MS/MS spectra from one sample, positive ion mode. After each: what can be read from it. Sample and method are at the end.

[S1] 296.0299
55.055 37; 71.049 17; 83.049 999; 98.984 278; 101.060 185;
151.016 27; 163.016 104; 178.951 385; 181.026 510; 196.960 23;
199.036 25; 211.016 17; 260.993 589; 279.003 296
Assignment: C5H16NO9P2+; most likely C5H12O9P2 as [M+NH4]+. No structure assigned. Confidence 0.99. Eluted at 578 s. Collision energy 30.
Assigned peaks: 279.003 = C5H13O9P2+ (NH3 lost) | 260.993 = C5H11O8P2+ (H2O + NH3 lost) | 178.951 = H5O7P2+ | 101.060 = C5H9O2+ | 98.984 = H4O4P+ | 83.049 = C5H7O+
Chance of each structure for C5H12O9P2 [M+NH4]+: 3-Methyl-1,2,3,4-tetrahydroxybutane-1,3-cyclic bisphosphate, CC1(CO)OP(=O)(O)OP(=O)(O)OCC1O, p=42% | O=P(O)(O)OP(=O)(O)OCC1OCCC1O, p=23% | none of these, p=35%

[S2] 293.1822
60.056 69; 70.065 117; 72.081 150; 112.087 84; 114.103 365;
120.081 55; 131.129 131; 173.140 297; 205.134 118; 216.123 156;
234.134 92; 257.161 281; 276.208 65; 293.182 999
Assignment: C11H25N4O5+; most likely C11H24N4O5 as [M+H]+. No structure assigned. Class: Organooxygen compounds. Confidence 0.97. Eluted at 575 s. Collision energy 30.
Assigned peaks: 293.182 = C11H25N4O5+ (precursor) | 257.161 = C11H21N4O3+ (2 H2O lost) | 234.134 = C10H20NO5+ (CH5N3 lost) | 216.123 = C10H18NO4+ (CH7N3O lost) | 173.140 = C7H17N4O+ | 131.129 = C5H15N4+ | 120.081 = C8H10N+ | 114.103 = C5H12N3+ | 112.087 = C5H10N3+ | 72.081 = C4H10N+ | 70.065 = C4H8N+
Chance of each structure for C11H24N4O5 [M+H]+: NC(N)=NCCCCNCC(=O)C(O)C(O)C(O)CO (in silico), p=10% | NC(N)=NCCCCNC(C=O)C(O)C(O)C(O)CO (in silico), p=5% | NC(N)=NCCCCNCC1(O)OCC(O)C(O)C1O (in silico), p=3% | none of these, p=82%

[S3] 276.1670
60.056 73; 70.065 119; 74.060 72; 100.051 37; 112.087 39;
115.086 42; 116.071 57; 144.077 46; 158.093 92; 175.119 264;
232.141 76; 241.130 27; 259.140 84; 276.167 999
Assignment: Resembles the [M+H]+ spectrum of Valylarginine (CC(C)C(N)C(=O)NC(CCCN=C(N)N)C(=O)O, m/z 274.1874); the precursor differs by +O -CH2. That gives C10H21N5O4 ([M+H]+). The link is tentative. Eluted at 577 s. Collision energy 30.
Assigned peaks: 276.167 = C10H22N5O4+ (precursor) | 259.140 = C10H19N4O4+ (NH3 lost) | 241.130 = C10H17N4O3+ (H2O + NH3 lost) | 175.119 = C6H15N4O2+ | 158.093 = C6H12N3O2+ | 144.077 = C5H10N3O2+ | 116.071 = C5H10NO2+ | 115.086 = C5H11N2O+ | 112.087 = C5H10N3+ | 74.060 = C3H8NO+ | 70.065 = C4H8N+

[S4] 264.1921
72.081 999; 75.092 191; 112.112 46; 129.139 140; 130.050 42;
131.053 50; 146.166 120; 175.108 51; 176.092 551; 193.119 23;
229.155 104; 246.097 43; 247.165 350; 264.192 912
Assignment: C11H26N3O4+; most likely C11H25N3O4 as [M+H]+. No structure assigned. Confidence 0.99. Eluted at 575 s. Collision energy 30.
Assigned peaks: 264.192 = C11H26N3O4+ (precursor) | 247.165 = C11H23N2O4+ (NH3 lost) | 229.155 = C11H21N2O3+ (H2O + NH3 lost) | 176.092 = C7H14NO4+ (C4H12N2 lost) | 175.108 = C7H15N2O3+ (C4H11NO lost) | 146.166 = C7H20N3+ | 130.050 = C5H8NO3+ | 129.139 = C7H17N2+ | 112.112 = C7H14N+ | 75.092 = C3H11N2+ | 72.081 = C4H10N+

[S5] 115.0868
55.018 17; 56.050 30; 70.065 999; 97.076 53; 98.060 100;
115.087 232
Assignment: The ion is C5H11N2O+. Confidence 1.00. Eluted at 572 s. Collision energy 30.
Assigned peaks: 115.087 = C5H11N2O+ (precursor) | 98.060 = C5H8NO+ (NH3 lost) | 97.076 = C5H9N2+ (H2O lost) | 70.065 = C4H8N+ (CH3NO lost)

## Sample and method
Sample origin: Arabidopsis thaliana
Acquired on: Thermo Q Exactive HF hybrid Orbitrap
Method: HILIC amide, positive mode
Material: plant tissue
Dataset: Arabidopsis Nit1 knockout metabolomics
Accession: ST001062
